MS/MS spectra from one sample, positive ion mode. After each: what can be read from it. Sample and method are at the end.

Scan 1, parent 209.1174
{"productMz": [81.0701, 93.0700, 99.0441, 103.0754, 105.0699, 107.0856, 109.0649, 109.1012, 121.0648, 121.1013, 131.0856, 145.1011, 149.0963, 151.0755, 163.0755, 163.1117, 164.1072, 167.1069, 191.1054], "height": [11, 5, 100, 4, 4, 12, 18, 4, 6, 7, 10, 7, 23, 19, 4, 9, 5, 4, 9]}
Composition C12H17O3+; not identified further. (p = 1.00). tR 2.9 min.
Peak formulas, by exact mass: 167.1069 = C10H15O2+; 163.1117 = C11H15O+; 163.0755 = C10H11O2+; 151.0755 = C9H11O2+; 149.0963 = C10H13O+; 145.1011 = C11H13+; 131.0856 = C10H11+; 121.0648 = C8H9O+; 109.1012 = C8H13+; 109.0649 = C7H9O+; 107.0856 = C8H11+; 105.0699 = C8H9+; 103.0754 = C5H11O2+; 99.0441 = C5H7O2+; 93.0700 = C7H9+; 81.0701 = C6H9+

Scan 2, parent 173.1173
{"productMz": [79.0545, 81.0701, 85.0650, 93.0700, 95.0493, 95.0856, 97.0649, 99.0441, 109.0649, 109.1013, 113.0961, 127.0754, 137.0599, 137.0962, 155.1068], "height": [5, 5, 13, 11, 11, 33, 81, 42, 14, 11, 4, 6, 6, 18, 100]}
Likely formula C9H16O3 ([M+H]+, ion C9H17O3+). (p = 0.97). tR 2.9 min.
Peak formulas, by exact mass: 155.1068 = C9H15O2+; 137.0962 = C9H13O+; 127.0754 = C7H11O2+; 113.0961 = C7H13O+; 109.1013 = C8H13+; 109.0649 = C7H9O+; 99.0441 = C5H7O2+; 97.0649 = C6H9O+; 95.0856 = C7H11+; 95.0493 = C6H7O+; 93.0700 = C7H9+; 85.0650 = C5H9O+; 81.0701 = C6H9+; 79.0545 = C6H7+

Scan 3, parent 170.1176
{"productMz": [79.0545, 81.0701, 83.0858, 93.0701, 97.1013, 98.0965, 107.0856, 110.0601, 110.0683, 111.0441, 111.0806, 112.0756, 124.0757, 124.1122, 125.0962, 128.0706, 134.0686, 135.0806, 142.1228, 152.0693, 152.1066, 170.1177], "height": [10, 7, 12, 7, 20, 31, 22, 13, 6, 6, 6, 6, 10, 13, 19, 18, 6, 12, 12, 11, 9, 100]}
Composition C9H16NO2+; not identified further. (p = 1.00). tR 2.9 min.
Peak formulas, by exact mass: 170.1177 = precursor; 152.1066 = C9H14NO+; 142.1228 = C8H16NO+; 135.0806 = C9H11O+; 128.0706 = C6H10NO2+; 125.0962 = C8H13O+; 124.1122 = C8H14N+; 124.0757 = C7H10NO+; 112.0756 = C6H10NO+; 111.0806 = C7H11O+; 111.0441 = C6H7O2+; 110.0601 = C6H8NO+; 107.0856 = C8H11+; 98.0965 = C6H12N+; 97.1013 = C7H13+; 93.0701 = C7H9+; 83.0858 = C6H11+; 81.0701 = C6H9+; 79.0545 = C6H7+

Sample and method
Source given for the study: environmental samples
Acquired on: Q Exactive
Study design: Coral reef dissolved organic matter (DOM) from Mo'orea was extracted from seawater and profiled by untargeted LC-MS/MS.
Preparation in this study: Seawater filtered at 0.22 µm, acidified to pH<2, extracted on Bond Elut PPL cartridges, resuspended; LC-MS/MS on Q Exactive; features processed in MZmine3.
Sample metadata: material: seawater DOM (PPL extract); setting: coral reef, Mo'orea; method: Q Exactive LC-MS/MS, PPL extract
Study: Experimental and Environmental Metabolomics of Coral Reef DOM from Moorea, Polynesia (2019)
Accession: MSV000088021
